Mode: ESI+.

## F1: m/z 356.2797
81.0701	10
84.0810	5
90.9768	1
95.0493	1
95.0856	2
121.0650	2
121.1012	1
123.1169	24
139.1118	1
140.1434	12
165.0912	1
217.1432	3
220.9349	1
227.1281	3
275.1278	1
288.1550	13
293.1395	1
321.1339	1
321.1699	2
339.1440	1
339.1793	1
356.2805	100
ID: Ion C20H38NO4+, likely [M+H]+ of C20H37NO4; structure open. Likely class: Fatty Acyls. Confidence 0.95. It comes off at 445 s.
Fragment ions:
- m/z 81.0701 C6H9+
- m/z 84.0810 C5H10N+
- m/z 95.0856 C7H11+
- m/z 121.0650 C8H9O+
- m/z 123.1169 C9H15+
- m/z 139.1118 C9H15O+
- m/z 140.1434 C9H18N+
- m/z 165.0912 C10H13O2+
- m/z 217.1432 C11H21O4+
- m/z 227.1281 C12H19O4+
- m/z 356.2805 precursor

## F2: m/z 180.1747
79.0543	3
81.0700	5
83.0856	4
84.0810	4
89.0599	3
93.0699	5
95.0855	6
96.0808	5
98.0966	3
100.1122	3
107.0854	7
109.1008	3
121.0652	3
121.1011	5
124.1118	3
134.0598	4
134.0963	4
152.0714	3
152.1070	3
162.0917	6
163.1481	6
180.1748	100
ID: Composition C12H22N+; not identified further. Possibly formed in the source. Confidence 1.00. It comes off at 448 s.
Fragment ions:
- m/z 79.0543 C6H7+
- m/z 81.0700 C6H9+ loss of C6H13N
- m/z 83.0856 C6H11+ loss of C6H11N
- m/z 84.0810 C5H10N+ loss of C7H12
- m/z 93.0699 C7H9+ loss of C5H13N
- m/z 95.0855 C7H11+ loss of C5H11N
- m/z 96.0808 C6H10N+ loss of C6H12
- m/z 98.0966 C6H12N+ loss of C6H10
- m/z 100.1122 C6H14N+ loss of C6H8
- m/z 107.0854 C8H11+ loss of C4H11N
- m/z 109.1008 C8H13+ loss of C4H9N
- m/z 121.1011 C9H13+ loss of C3H9N
- m/z 124.1118 C8H14N+ loss of C4H8
- m/z 163.1481 C12H19+ loss of NH3
- m/z 180.1748 precursor

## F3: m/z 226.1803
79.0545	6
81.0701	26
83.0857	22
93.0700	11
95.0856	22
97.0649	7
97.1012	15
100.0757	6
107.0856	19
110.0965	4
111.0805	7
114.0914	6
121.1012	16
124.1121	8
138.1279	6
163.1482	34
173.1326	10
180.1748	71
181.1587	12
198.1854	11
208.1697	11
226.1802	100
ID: Level 3: related to the [M+H-H2O]+ ion of Brassylic acid, O=C(O)CCCCCCCCCCCC(=O)O, with +HN -O (-0.9840 Da). That gives C13H24NO2+. Reads as O replaced by NH (such as acid to amide). The link is tentative. It comes off at 449 s.
Fragment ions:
- m/z 79.0545 C6H7+
- m/z 81.0701 C6H9+
- m/z 83.0857 C6H11+
- m/z 93.0700 C7H9+
- m/z 95.0856 C7H11+
- m/z 97.0649 C6H9O+
- m/z 97.1012 C7H13+
- m/z 100.0757 C5H10NO+
- m/z 107.0856 C8H11+
- m/z 110.0965 C7H12N+
- m/z 111.0805 C7H11O+
- m/z 114.0914 C6H12NO+
- m/z 121.1012 C9H13+
- m/z 124.1121 C8H14N+
- m/z 138.1279 C9H16N+ loss of C4H8O2
- m/z 163.1482 C12H19+ loss of CH5NO2
- m/z 173.1326 C13H17+ loss of 2 H2O + NH3
- m/z 180.1748 C12H22N+ loss of CH2O2
- m/z 181.1587 C12H21O+ loss of CH3NO
- m/z 208.1697 C13H22NO+ loss of H2O
- m/z 226.1802 precursor

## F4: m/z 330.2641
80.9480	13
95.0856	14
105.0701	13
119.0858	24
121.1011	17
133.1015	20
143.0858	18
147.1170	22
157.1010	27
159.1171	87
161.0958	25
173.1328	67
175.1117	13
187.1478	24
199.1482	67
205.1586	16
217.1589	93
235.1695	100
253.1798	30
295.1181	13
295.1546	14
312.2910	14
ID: Ion C18H36NO4+, likely [M+NH4]+ of C18H32O4; structure open. Confidence 0.88. It comes off at 450 s.
Fragment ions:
- m/z 95.0856 C7H11+
- m/z 105.0701 C8H9+
- m/z 119.0858 C9H11+
- m/z 121.1011 C9H13+
- m/z 133.1015 C10H13+
- m/z 143.0858 C11H11+
- m/z 147.1170 C11H15+
- m/z 157.1010 C12H13+
- m/z 159.1171 C12H15+
- m/z 161.0958 C11H13O+
- m/z 173.1328 C13H17+
- m/z 175.1117 C12H15O+
- m/z 199.1482 C15H19+
- m/z 217.1589 C15H21O+
- m/z 235.1695 C15H23O2+ loss of C3H13NO2
- m/z 253.1798 C15H25O3+ loss of C3H11NO

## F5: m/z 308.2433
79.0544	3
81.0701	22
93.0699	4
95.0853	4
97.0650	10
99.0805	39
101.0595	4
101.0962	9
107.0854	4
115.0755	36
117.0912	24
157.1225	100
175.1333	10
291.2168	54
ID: Ion C15H34NO5+, likely [M+NH4]+ of C15H30O5; structure open. Confidence 0.91. It comes off at 451 s.
Fragment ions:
- m/z 81.0701 C6H9+
- m/z 97.0650 C6H9O+
- m/z 99.0805 C6H11O+
- m/z 101.0595 C5H9O2+
- m/z 101.0962 C6H13O+
- m/z 115.0755 C6H11O2+
- m/z 117.0912 C6H13O2+
- m/z 157.1225 C9H17O2+
- m/z 175.1333 C9H19O3+
- m/z 291.2168 C15H31O5+ loss of NH3

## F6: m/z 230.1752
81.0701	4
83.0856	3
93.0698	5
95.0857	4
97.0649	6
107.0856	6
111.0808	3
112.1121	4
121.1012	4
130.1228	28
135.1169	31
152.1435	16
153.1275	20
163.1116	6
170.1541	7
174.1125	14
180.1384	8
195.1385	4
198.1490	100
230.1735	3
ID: Ion C12H24NO3+, likely [M+H]+ of C12H23NO3; structure open. Confidence 0.98. It comes off at 451 s.
Fragment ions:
- m/z 93.0698 C7H9+
- m/z 95.0857 C7H11+
- m/z 97.0649 C6H9O+
- m/z 107.0856 C8H11+
- m/z 121.1012 C9H13+
- m/z 130.1228 C7H16NO+
- m/z 135.1169 C10H15+ loss of C2H9NO3
- m/z 152.1435 C10H18N+ loss of C2H6O3
- m/z 153.1275 C10H17O+ loss of C2H7NO2
- m/z 163.1116 C11H15O+ loss of CH9NO2
- m/z 170.1541 C10H20NO+ loss of C2H4O2
- m/z 174.1125 C8H16NO3+ loss of C4H8
- m/z 180.1384 C11H18NO+ loss of CH6O2
- m/z 198.1490 C11H20NO2+ loss of CH4O
- m/z 230.1735 precursor

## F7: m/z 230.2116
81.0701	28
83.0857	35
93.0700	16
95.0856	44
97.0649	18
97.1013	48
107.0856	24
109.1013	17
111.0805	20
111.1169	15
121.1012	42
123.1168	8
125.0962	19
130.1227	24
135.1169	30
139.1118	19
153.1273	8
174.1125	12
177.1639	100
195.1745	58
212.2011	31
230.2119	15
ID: Composition C13H28NO2+; not identified further. Confidence 0.99. It comes off at 456 s.
Fragment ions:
- m/z 81.0701 C6H9+
- m/z 83.0857 C6H11+
- m/z 93.0700 C7H9+
- m/z 95.0856 C7H11+
- m/z 97.0649 C6H9O+
- m/z 97.1013 C7H13+
- m/z 107.0856 C8H11+
- m/z 109.1013 C8H13+
- m/z 111.0805 C7H11O+
- m/z 111.1169 C8H15+
- m/z 121.1012 C9H13+
- m/z 123.1168 C9H15+
- m/z 125.0962 C8H13O+
- m/z 130.1227 C7H16NO+
- m/z 135.1169 C10H15+ loss of C3H13NO2
- m/z 153.1273 C10H17O+ loss of C3H11NO
- m/z 177.1639 C13H21+ loss of 2 H2O + NH3
- m/z 195.1745 C13H23O+ loss of H2O + NH3
- m/z 212.2011 C13H26NO+ loss of H2O
- m/z 230.2119 precursor

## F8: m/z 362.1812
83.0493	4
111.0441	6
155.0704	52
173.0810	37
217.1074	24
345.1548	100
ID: Ion C16H28NO8+, likely [M+NH4]+ of C16H24O8; structure open. Likely class: Carboxylic acids and derivatives. Confidence 0.99. It comes off at 458 s.
Possible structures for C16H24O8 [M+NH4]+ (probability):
- 1,4,11,14-tetraoxacycloicosane-5,10,15,20-tetrone, O=C1CCCCC(=O)OCCOC(=O)CCCCC(=O)OCCO1: 44%
- 1,6,11,16-tetraoxacycloicosane-2,5,12,15-tetrone, O=C1CCC(=O)OCCCCOC(=O)CCC(=O)OCCCCO1: 3%
- other: 53%
Fragment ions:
- m/z 111.0441 C6H7O2+
- m/z 155.0704 C8H11O3+
- m/z 173.0810 C8H13O4+
- m/z 217.1074 C10H17O5+
- m/z 345.1548 C16H25O8+ loss of NH3

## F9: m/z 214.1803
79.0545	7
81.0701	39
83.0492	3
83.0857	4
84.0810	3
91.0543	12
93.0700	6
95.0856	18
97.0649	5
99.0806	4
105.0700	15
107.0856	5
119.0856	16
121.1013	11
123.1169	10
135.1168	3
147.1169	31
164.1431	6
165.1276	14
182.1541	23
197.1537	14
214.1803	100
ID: Composition C12H24NO2+; not identified further. Confidence 1.00. It comes off at 464 s.
Fragment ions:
- m/z 79.0545 C6H7+
- m/z 81.0701 C6H9+
- m/z 83.0492 C5H7O+
- m/z 83.0857 C6H11+
- m/z 84.0810 C5H10N+
- m/z 91.0543 C7H7+
- m/z 93.0700 C7H9+
- m/z 95.0856 C7H11+
- m/z 97.0649 C6H9O+
- m/z 99.0806 C6H11O+
- m/z 105.0700 C8H9+
- m/z 107.0856 C8H11+
- m/z 119.0856 C9H11+ loss of C3H13NO2
- m/z 121.1013 C9H13+ loss of C3H11NO2
- m/z 123.1169 C9H15+ loss of C3H9NO2
- m/z 135.1168 C10H15+ loss of C2H9NO2
- m/z 147.1169 C11H15+ loss of CH9NO2
- m/z 164.1431 C11H18N+ loss of CH6O2
- m/z 165.1276 C11H17O+ loss of CH7NO
- m/z 182.1541 C11H20NO+ loss of CH4O
- m/z 197.1537 C12H21O2+ loss of NH3
- m/z 214.1803 precursor

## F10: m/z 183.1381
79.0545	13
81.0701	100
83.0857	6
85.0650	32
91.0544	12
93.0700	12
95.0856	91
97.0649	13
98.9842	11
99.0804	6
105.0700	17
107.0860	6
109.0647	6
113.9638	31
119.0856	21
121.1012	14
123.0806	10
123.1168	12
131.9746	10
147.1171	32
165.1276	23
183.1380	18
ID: Composition C11H19O2+; not identified further. Confidence 1.00. It comes off at 466 s.
Fragment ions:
- m/z 79.0545 C6H7+
- m/z 81.0701 C6H9+
- m/z 83.0857 C6H11+
- m/z 85.0650 C5H9O+ loss of C6H10O
- m/z 91.0544 C7H7+ loss of C4H12O2
- m/z 93.0700 C7H9+ loss of C4H10O2
- m/z 95.0856 C7H11+ loss of C4H8O2
- m/z 97.0649 C6H9O+ loss of C5H10O
- m/z 99.0804 C6H11O+ loss of C5H8O
- m/z 105.0700 C8H9+ loss of C3H10O2
- m/z 107.0860 C8H11+ loss of C3H8O2
- m/z 109.0647 C7H9O+ loss of C4H10O
- m/z 119.0856 C9H11+ loss of C2H8O2
- m/z 121.1012 C9H13+ loss of C2H6O2
- m/z 123.0806 C8H11O+ loss of C3H8O
- m/z 123.1168 C9H15+ loss of C2H4O2
- m/z 147.1171 C11H15+ loss of 2 H2O
- m/z 165.1276 C11H17O+ loss of H2O
- m/z 183.1380 precursor

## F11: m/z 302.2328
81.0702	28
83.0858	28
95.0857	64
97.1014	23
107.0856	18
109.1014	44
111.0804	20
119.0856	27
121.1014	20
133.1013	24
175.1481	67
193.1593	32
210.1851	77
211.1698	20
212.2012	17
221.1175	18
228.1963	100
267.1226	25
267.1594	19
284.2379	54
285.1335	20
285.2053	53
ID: Composition C16H32NO4+; not identified further. Confidence 0.93. It comes off at 467 s.
Fragment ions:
- m/z 81.0702 C6H9+
- m/z 83.0858 C6H11+
- m/z 95.0857 C7H11+
- m/z 97.1014 C7H13+
- m/z 107.0856 C8H11+
- m/z 109.1014 C8H13+
- m/z 111.0804 C7H11O+
- m/z 119.0856 C9H11+
- m/z 121.1014 C9H13+
- m/z 133.1013 C10H13+
- m/z 175.1481 C13H19+
- m/z 193.1593 C13H21O+
- m/z 210.1851 C13H24NO+ loss of C3H8O3
- m/z 211.1698 C13H23O2+ loss of C3H9NO2
- m/z 212.2012 C13H26NO+ loss of C3H6O3
- m/z 228.1963 C13H26NO2+ loss of C3H6O2
- m/z 285.2053 C16H29O4+ loss of NH3

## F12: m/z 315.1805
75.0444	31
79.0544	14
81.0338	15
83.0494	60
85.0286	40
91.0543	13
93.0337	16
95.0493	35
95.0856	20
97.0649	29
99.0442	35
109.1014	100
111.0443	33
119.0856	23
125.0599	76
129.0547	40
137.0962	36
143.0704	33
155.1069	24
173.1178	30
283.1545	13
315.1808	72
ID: Composition C16H27O6+; not identified further. Confidence 0.97. It comes off at 473 s.
Fragment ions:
- m/z 75.0444 C3H7O2+
- m/z 79.0544 C6H7+
- m/z 81.0338 C5H5O+
- m/z 83.0494 C5H7O+
- m/z 85.0286 C4H5O2+
- m/z 91.0543 C7H7+
- m/z 93.0337 C6H5O+
- m/z 95.0493 C6H7O+
- m/z 95.0856 C7H11+
- m/z 97.0649 C6H9O+
- m/z 99.0442 C5H7O2+
- m/z 109.1014 C8H13+
- m/z 111.0443 C6H7O2+
- m/z 119.0856 C9H11+
- m/z 125.0599 C7H9O2+
- m/z 129.0547 C6H9O3+
- m/z 137.0962 C9H13O+
- m/z 143.0704 C7H11O3+
- m/z 155.1069 C9H15O2+
- m/z 173.1178 C9H17O3+
- m/z 283.1545 C15H23O5+ loss of CH4O
- m/z 315.1808 precursor

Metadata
Source given for the study: environmental samples
Mass spectrometer: Q Exactive
Study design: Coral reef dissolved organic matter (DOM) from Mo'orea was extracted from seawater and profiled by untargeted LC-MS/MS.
Material: seawater DOM (PPL extract)
Setting: coral reef, Mo'orea
Method: Q Exactive LC-MS/MS, PPL extract
Data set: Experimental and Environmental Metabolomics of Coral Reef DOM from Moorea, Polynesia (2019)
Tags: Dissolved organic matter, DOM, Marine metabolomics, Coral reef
